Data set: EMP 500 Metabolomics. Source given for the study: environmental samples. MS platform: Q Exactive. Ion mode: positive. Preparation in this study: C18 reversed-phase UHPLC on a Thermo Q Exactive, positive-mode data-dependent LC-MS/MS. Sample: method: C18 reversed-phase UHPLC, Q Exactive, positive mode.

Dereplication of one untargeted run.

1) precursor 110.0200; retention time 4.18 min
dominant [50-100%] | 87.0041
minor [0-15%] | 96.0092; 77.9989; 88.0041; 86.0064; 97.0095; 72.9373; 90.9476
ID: No confident match or formula.

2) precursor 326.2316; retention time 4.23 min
dominant [50-100%] | 308.2213 [C18H30NO3+ (H2O lost)]
intermediate [15-50%] | 210.1489 [C12H20NO2+]; 326.2323 [C18H32NO4+ precursor]; 71.0858 [C5H11+]; 128.1069 [C7H14NO+]; 99.0804 [C6H11O+]; 142.1227 [C8H16NO+]; 83.0856 [C6H11+]; 196.1330 [C11H18NO2+]; 95.0855 [C7H11+]; 135.1167 [C10H15+]; 81.0700 [C6H9+]; 93.0698 [C7H9+]
minor [0-15%] | 69.0701 [C5H9+]
ID: The ion is C18H32NO4+.

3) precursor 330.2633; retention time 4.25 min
dominant [50-100%] | 295.2262 [C18H31O3+ (H2O + NH3 lost)]
intermediate [15-50%] | 277.2157 [C18H29O2+ (2 H2O + NH3 lost)]; 81.0700 [C6H9+]; 95.0854 [C7H11+]; 57.0703 [C4H9+]
minor [0-15%] | 179.1430 [C12H19O+]; 137.0963 [C9H13O+]; 67.0545 [C5H7+]; 109.1012 [C8H13+]; 119.0855 [C9H11+]; 83.0856 [C6H11+]; 115.0390 [C5H7O3+]; 123.1167 [C9H15+]; 127.1117 [C8H15O+]
ID: The ion is C18H36NO4+.

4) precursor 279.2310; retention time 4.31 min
dominant [50-100%] | 95.0855 [C7H11+]; 81.0700 [C6H9+]; 67.0546 [C5H7+]; 279.2315 [C18H31O2+ precursor]; 109.1011 [C8H13+]
intermediate [15-50%] | 121.1011 [C9H13+]; 123.1167 [C9H15+]; 261.2233; 135.1167 [C10H15+]; 93.0699 [C7H9+]; 69.0702 [C5H9+]; 107.0854 [C8H11+]; 83.0856 [C6H11+]
minor [0-15%] | 260.2006
ID: The ion is C18H31O2+. Likely class: Fatty Acyls.

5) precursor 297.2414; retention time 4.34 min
dominant [50-100%] | 95.0855 [C7H11+]; 279.2320 [C18H31O2+ (H2O lost)]; 81.0700 [C6H9+]; 57.0704 [C4H9+]; 121.1011 [C9H13+]; 71.0858 [C5H11+]; 67.0546 [C5H7+]; 109.1012 [C8H13+]
intermediate [15-50%] | 141.1274 [C9H17O+]; 93.0699 [C7H9+]; 69.0702 [C5H9+]; 107.0855 [C8H11+]; 87.0441 [C4H7O2+]; 135.1167 [C10H15+]
ID: The ion is C18H33O3+.

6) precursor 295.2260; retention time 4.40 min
dominant [50-100%] | 277.2156 [C18H29O2+ (H2O lost)]; 81.0700 [C6H9+]; 295.2267 [C18H31O3+ precursor]; 95.0855 [C7H11+]
intermediate [15-50%] | 93.0699 [C7H9+]; 67.0545 [C5H7+]; 121.1011 [C9H13+]; 71.0858 [C5H11+]; 79.0544 [C6H7+]; 107.0855 [C8H11+]; 109.1012 [C8H13+]; 83.0856 [C6H11+]; 135.1167 [C10H15+]; 133.1012 [C10H13+]
ID: The ion is C18H31O3+.

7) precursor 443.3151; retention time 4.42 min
dominant [50-100%] | 121.0648 [C8H9O+]
intermediate [15-50%] | 109.1013 [C8H13+]; 95.0855 [C7H11+]; 135.1168 [C10H15+]; 147.0805 [C10H11O+]; 81.0700 [C6H9+]; 121.1012 [C9H13+]; 163.1482 [C12H19+]; 173.0962 [C12H13O+]; 107.0855 [C8H11+]; 73.0287 [C3H5O2+]
minor [0-15%] | 149.1326 [C11H17+]; 89.0598; 135.0805 [C9H11O+]
ID: Likely formula C28H42O4 ([M+H]+, ion C28H43O4+). Likely class: Steroids and steroid derivatives.

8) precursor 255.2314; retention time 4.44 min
dominant [50-100%] | 57.0704 [C4H9+]; 83.0856 [C6H11+]; 69.0702 [C5H9+]; 81.0699 [C6H9+]; 97.1011 [C7H13+]; 135.1169 [C10H15+]; 121.1013 [C9H13+]; 95.0854 [C7H11+]; 219.2110 [C16H27+ (2 H2O lost)]; 71.0858 [C5H11+]; 89.0596; 149.1326; 109.1013 [C8H13+]
intermediate [15-50%] | 55.0548 [C4H7+]
ID: The ion is C16H31O2+. Likely class: Fatty Acyls.
